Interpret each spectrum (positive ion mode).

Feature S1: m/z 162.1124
56.0497,3% [C3H6N+ (C4H10O3 lost)];60.0810,11% [C3H10N+ (C4H6O3 lost)];74.0236,1% [C2H4NO2+ (C5H12O lost)];74.0600,5% [C3H8NO+ (C4H8O2 lost)];84.0444,10% [C4H6NO+ (C3H10O2 lost)];85.0284,2% [C4H5O2+ (C3H11NO lost)];102.0550,10% [C4H8NO2+ (C3H8O lost)];102.0913,3% [C5H12NO+ (C2H4O2 lost)];103.0390,14% [C4H7O3+ (C3H9N lost)];116.0706,9% [C5H10NO2+ (C2H6O lost)];120.0655,3% [C4H10NO3+ (C3H6 lost)];130.0499,5%;145.0496,2%;162.1125,100% [C7H16NO3+ precursor]
Result: Composition C7H16NO3+; not identified further. Class: Organonitrogen compounds. May be an in-source fragment. Elutes at 3.2 min.

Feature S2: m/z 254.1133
106.9675,5%;108.0444,36% [C6H6NO+ (C5H10N2O3 lost)];124.0997,11%;125.0709,5% [C6H9N2O+ (C5H7NO3 lost)];130.0499,60% [C5H8NO3+ (C6H8N2O lost)];140.1658,4%;154.8960,5%;169.9169,4%;196.1700,12%;207.1562,5%;209.0919,5% [C10H13N2O3+ (CH3NO lost)];220.0609,7%;225.1605,6%;237.0867,100% [C11H13N2O4+ (NH3 lost)];237.1239,5%
Result: Composition C11H16N3O4+; not identified further. Class: Carboxylic acids and derivatives. Elutes at 3.2 min.

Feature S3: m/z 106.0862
62.0602,3%;70.0652,93% [C4H8N+ (2 H2O lost)];88.0757,100% [C4H10NO+ (H2O lost)];106.0863,74% [C4H12NO2+ precursor]
Result: Diethanolamine, OCCNCCO; C4H11NO2, [M+H]+. No standard was run. Class: Organonitrogen compounds. Elutes at 3.3 min.
Structure candidates for C4H11NO2 [M+H]+, most likely first: Diethanolamine, OCCNCCO, p=0.95; something else, p=0.05

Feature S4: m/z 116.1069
60.0446,37% [C2H6NO+ (C4H8 lost)];70.0652,100% [C4H8N+ (C2H6O lost)];78.0679,3%
Result: Composition C6H14NO+; not identified further. Elutes at 3.3 min.

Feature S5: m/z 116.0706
60.0446,28% [C2H6NO+ (C3H4O lost)];70.0652,100% [C4H8N+ (CH2O2 lost)];70.9491,2%;116.0705,24% [C5H10NO2+ precursor]
Result: C5H10NO2+; most likely C5H9NO2 as [M+H]+. No structure assigned. Class: Carboxylic acids and derivatives. Elutes at 3.3 min.
Structure candidates for C5H9NO2 [M+H]+, most likely first: Proline, O=C(O)C1CCCN1, p=0.36; something else, p=0.64

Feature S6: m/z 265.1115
81.0447,2%;112.8957,18%;122.0713,100% [C6H8N3+ (C6H9NOS lost)];144.0478,25% [C6H10NOS+ (C6H7N3 lost)]
Result: Composition C12H17N4OS+; not identified further. Class: Diazines. Elutes at 3.3 min.

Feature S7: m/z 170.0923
80.0463,3%;83.0604,3%;110.0713,100% [C5H8N3+ (C2H4O2 lost)];124.0868,6% [C6H10N3+ (CH2O2 lost)];141.1021,5%;142.0976,17% [C6H12N3O+ (CO lost)];143.0128,3%;152.0817,4% [C7H10N3O+ (H2O lost)];170.0923,36% [C7H12N3O2+ precursor]
Result: C7H12N3O2+; most likely C7H11N3O2 as [M+H]+. No structure assigned. Elutes at 3.3 min.
Structure candidates for C7H11N3O2 [M+H]+, most likely first: Histidine methyl ester, COC(=O)C(N)Cc1c[nH]cn1, p=0.17; CC(=O)OC(N)Cc1cnc[nH]1 (in silico), p=0.16; 2-methoxy-N-(2-methylpyrazol-3-yl)acetamide, COCC(=O)Nc1ccnn1C, p=0.04; something else, p=0.63

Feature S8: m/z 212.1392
53.0802,3%;81.0448,4% [C4H5N2+ (C6H13NO2 lost)];95.0603,4% [C5H7N2+ (C5H11NO2 lost)];109.0762,9% [C6H9N2+ (C4H9NO2 lost)];124.0870,5% [C6H10N3+ (C4H8O2 lost)];154.1227,15% [C9H16NO+ (CH2N2O lost)];159.0376,4%;183.1495,16%;183.1800,4%;194.1290,100% [C10H16N3O+ (H2O lost)];207.0043,4%;212.1394,14% [C10H18N3O2+ precursor]
Result: C10H18N3O2+; most likely C10H17N3O2 as [M+H]+. No structure assigned. Elutes at 3.3 min.

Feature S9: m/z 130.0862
57.0701,12% [C4H9+ (C2H3NO2 lost)];59.0606,9%;70.0653,4%;74.0965,18% [C4H12N+ (C2O2 lost)];84.0808,100% [C5H10N+ (CH2O2 lost)];88.0586,3%;109.8529,3%;130.0863,34% [C6H12NO2+ precursor]
Result: C6H12NO2+; most likely C6H11NO2 as [M+H]+. No structure assigned. Class: Carboxylic acids and derivatives. Elutes at 3.6 min.
Structure candidates for C6H11NO2 [M+H]+, most likely first: Pipecolic acid, O=C(O)C1CCCCN1, p=0.10; something else, p=0.90

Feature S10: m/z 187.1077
95.0603,6% [C5H7N2+ (C3H8O3 lost)];109.0761,17% [C6H9N2+ (C2H6O3 lost)];123.0917,4% [C7H11N2+ (CH2O2 + H2O lost)];125.0710,1% [C6H9N2O+ (C2H6O2 lost)];139.0866,5% [C7H11N2O+ (CH4O2 lost)];151.0867,19% [C8H11N2O+ (2 H2O lost)];169.0972,24% [C8H13N2O2+ (H2O lost)];187.1078,100% [C8H15N2O3+ precursor]
Result: C8H15N2O3+; most likely C8H14N2O3 as [M+H]+. No structure assigned. Class: Azoles. Elutes at 3.6 min.

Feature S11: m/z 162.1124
60.0810,11% [C3H10N+ (C4H6O3 lost)];74.0929,4%;84.0444,4% [C4H6NO+ (C3H10O2 lost)];103.0388,14% [C4H7O3+ (C3H9N lost)];105.9594,4%;144.1489,4%;162.1125,100% [C7H16NO3+ precursor]
Result: Composition C7H16NO3+; not identified further. May be an in-source fragment. Elutes at 3.8 min.

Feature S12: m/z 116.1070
60.0446,16% [C2H6NO+ (C4H8 lost)];64.0799,2%;70.0652,100% [C4H8N+ (C2H6O lost)];78.0586,2%
Result: Composition C6H14NO+; not identified further. Elutes at 4.2 min.

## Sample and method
Species: Komagataella phaffii
Acquired on: Q Exactive HF
Carbon isotope: 12C (unlabelled)
Method: HILIC BEH Amide, positive mode, ddMS2, Q Exactive HF
Title: Komagataella phaffii metabolites BEH Amide 10mM HCOONH4 15min
Keywords: yeast, HILIC, metabolites
